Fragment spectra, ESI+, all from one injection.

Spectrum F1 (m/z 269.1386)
67.0544|171 [C5H7+] 81.0699|227 [C6H9+] 93.0699|197 [C7H9+] 95.0855|115 [C7H11+] 107.0855|145 [C8H11+]
111.0805|151 [C7H11O+] 113.0597|153 [C6H9O2+] 137.0597|102 [C8H9O2+] 139.0753|140 [C8H11O2+] 141.0546|117 [C7H9O3+]
147.0805|124 [C10H11O+] 149.1325|138 [C11H17+] 159.1168|134 [C12H15+] 165.0910|149 [C10H13O2+] 181.0859|161 [C10H13O3+ (C4H8O2 lost)]
192.0782|116 [C11H12O3+•] 207.1015|263 [C12H15O3+ (C2H6O2 lost)] 209.1171|441 [C12H17O3+ (C2H4O2 lost)] 224.1043|178 [C12H16O4+•] 225.1121|370 [C12H17O4+ (C2H4O lost)]
251.1277|267 [C14H19O4+ (H2O lost)] 269.1380|999 [C14H21O5+ (precursor)]
What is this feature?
The ion is C14H21O5+. It comes off at 329 s.

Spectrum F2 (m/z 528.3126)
81.0699|108 [C6H9+] 95.0856|122 [C7H11+] 107.0492|999 [C7H7O+] 107.0855|112 [C8H11+] 108.0525|105
109.1013|126 [C8H13+] 119.0856|115 [C9H11+] 121.1012|97 133.0649|148 [C9H9O+] 133.1013|127
135.1169|99 147.1169|134 168.1020|243 [C9H14NO2+] 171.1167|85 [C13H15+] 173.1326|107 [C13H17+]
185.1325|94 [C14H17+] 241.1587|96 [C17H21O+] 279.2101|107 [C21H27+] 293.2263|228 [C22H29+] 321.2212|331 [C23H29O+]
510.2981|106 528.3124|356 [C34H42NO4+ (precursor)]
Which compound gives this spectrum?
The ion is C34H42NO4+. It comes off at 329 s.

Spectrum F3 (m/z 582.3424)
93.0699|65 [C7H9+] 95.0492|94 [C6H7O+] 95.0855|63 [C7H11+] 105.0699|60 [C8H9+] 107.0492|999 [C7H7O+]
107.0855|125 [C8H11+] 109.0648|52 [C7H9O+] 111.0805|143 [C7H11O+] 119.0856|67 [C9H11+] 121.1013|61
123.0804|94 [C8H11O+] 133.0648|169 [C9H9O+] 145.1012|69 [C11H13+] 147.1168|108 149.0962|51 [C10H13O+]
150.0913|66 [C9H12NO+] 163.1117|77 [C11H15O+] 168.1019|284 [C9H14NO2+] 194.0812|55 [C10H12NO3+] 218.0811|66 [C12H12NO3+]
564.3337|57 [C34H46NO6+ (H2O lost)] 582.3420|122 [C34H48NO7+ (precursor)]
Which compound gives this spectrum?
Best ion formula, uncertain: C34H48NO7+. It comes off at 330 s.

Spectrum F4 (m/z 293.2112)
55.0546|192 [C4H7+] 67.0543|203 [C5H7+] 69.0700|370 [C5H9+] 79.0543|216 [C6H7+] 81.0699|228 [C6H9+]
83.0855|240 [C6H11+] 93.0699|311 [C7H9+] 95.0491|357 [C6H7O+] 95.0855|280 [C7H11+] 107.0491|667 [C7H7O+]
107.0855|215 [C8H11+] 121.1012|218 133.1011|184 145.1011|195 [C11H13+] 163.1117|999 [C11H15O+]
173.1324|197 [C13H17+] 209.1171|189 [C12H17O3+ (C6H12 lost)] 229.1950|374 [C17H25+ (CH2O2 + H2O lost)] 257.0808|317 257.1899|184 [C18H25O+ (2 H2O lost)]
275.2004|791 [C18H27O2+ (H2O lost)] 293.2112|573 [C18H29O3+ (precursor)]
Identity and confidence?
The ion is C18H29O3+. It comes off at 331 s.

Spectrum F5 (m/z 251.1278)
69.0699|46 [C5H9+] 83.0127|61 [C4H3O2+] 83.0491|105 [C5H7O+] 111.0804|61 [C7H11O+] 139.0390|238 [C7H7O3+]
139.0752|45 [C8H11O2+] 141.0546|123 [C7H9O3+] 145.1011|76 [C11H13+] 161.0960|41 [C11H13O+ (C3H6O3 lost)] 162.0993|71
167.0702|53 [C9H11O3+ (C5H8O lost)] 173.0960|71 [C12H13O+ (C2H6O3 lost)] 189.0907|38 [C12H13O2+ (C2H6O2 lost)] 190.0946|105 191.0704|86 [C11H11O3+ (C3H8O lost)]
191.1073|97 [C12H15O2+ (C2H4O2 lost)] 205.1221|88 [C13H17O2+ (CH2O2 lost)] 208.1090|38 [C12H16O3+•] 209.1170|62 [C12H17O3+ (C2H2O lost)] 219.1016|52 [C13H15O3+ (CH4O lost)]
233.1171|323 [C14H17O3+ (H2O lost)] 251.1277|999 [C14H19O4+ (precursor)]
Identity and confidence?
The ion is C14H19O4+. It comes off at 331 s.

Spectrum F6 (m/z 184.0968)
72.0808|26 [C4H10N+] 81.0699|33 [C6H9+] 83.0491|24 [C5H7O+] 85.0284|27 [C4H5O2+ (C5H9NO lost)] 93.0699|30 [C7H9+ (C2H5NO3 lost)]
95.0855|24 [C7H11+ (C2H3NO3 lost)] 97.0648|44 [C6H9O+ (C3H5NO2 lost)] 105.0335|62 [C7H5O+ (C2H9NO2 lost)] 111.0441|36 [C6H7O2+ (C3H7NO lost)] 111.0804|28 [C7H11O+ (C2H3NO2 lost)]
121.0648|43 [C8H9O+ (CH5NO2 lost)] 123.0440|40 [C7H7O2+ (C2H7NO lost)] 124.0758|27 [C7H10NO+ (C2H4O2 lost)] 125.0597|289 [C7H9O2+ (C2H5NO lost)] 139.0754|391 [C8H11O2+ (CH3NO lost)]
142.0498|42 [C6H8NO3+ (C3H6 lost)] 142.0862|39 [C7H12NO2+ (C2H2O lost)] 157.0860|54 [C8H13O3+ (HCN lost)] 165.0910|32 166.0859|96 [C9H12NO2+ (H2O lost)]
167.0703|233 [C9H11O3+ (NH3 lost)] 184.0966|999 [C9H14NO3+ (precursor)]
Annotation?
The ion is C9H14NO3+. It comes off at 332 s.

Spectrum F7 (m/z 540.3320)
95.0855|76 [C7H11+] 107.0491|866 [C7H7O+] 107.0855|120 [C8H11+] 109.1011|71 [C8H13+] 119.0856|121 [C9H11+]
121.1012|80 123.0804|163 [C8H11O+] 133.0648|116 [C9H9O+] 133.1012|180 147.1167|75
149.0960|120 [C10H13O+] 151.1117|82 [C10H15O+] 168.1018|514 [C9H14NO2+] 177.1273|77 [C12H17O+] 179.1067|88 [C11H15O2+]
193.1225|71 [C12H17O2+] 221.1169|82 [C13H17O3+] 261.1849|999 [C17H25O2+] 262.1883|97 355.2266|73 [C23H31O3+]
373.2371|107 [C23H33O4+] 522.3232|250 [C32H44NO5+ (H2O lost)]
Best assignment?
Best ion formula, uncertain: C32H46NO6+. It comes off at 332 s.

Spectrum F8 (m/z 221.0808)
69.0336|300 [C4H5O+] 81.0699|16 83.0491|50 [C5H7O+] 93.0699|18 95.0855|17
105.0699|22 [C8H9+] 107.0854|17 111.0440|503 [C6H7O2+] 119.0855|29 [C9H11+] 133.1011|20
137.0234|33 [C7H5O3+ (C5H8O lost)] 147.0806|19 161.0961|17 161.1324|61 165.0545|40 [C9H9O3+ (C3H4O lost)]
175.0755|23 [C11H11O2+ (CH2O2 lost)] 177.0546|38 [C10H9O3+ (C2H4O lost)] 179.0701|18 191.0703|45 [C11H11O3+ (CH2O lost)] 193.0860|93 [C11H13O3+ (CO lost)]
203.1432|25 221.0808|999 [C12H13O4+ (precursor)]
What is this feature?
The ion is C12H13O4+. It comes off at 332 s.

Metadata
Sample origin: Alternaria
Acquired on: Q Exactive
Run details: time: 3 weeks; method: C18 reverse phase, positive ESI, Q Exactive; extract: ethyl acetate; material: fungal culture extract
Study: Chemical and Genetic Fungal Diversity
Repository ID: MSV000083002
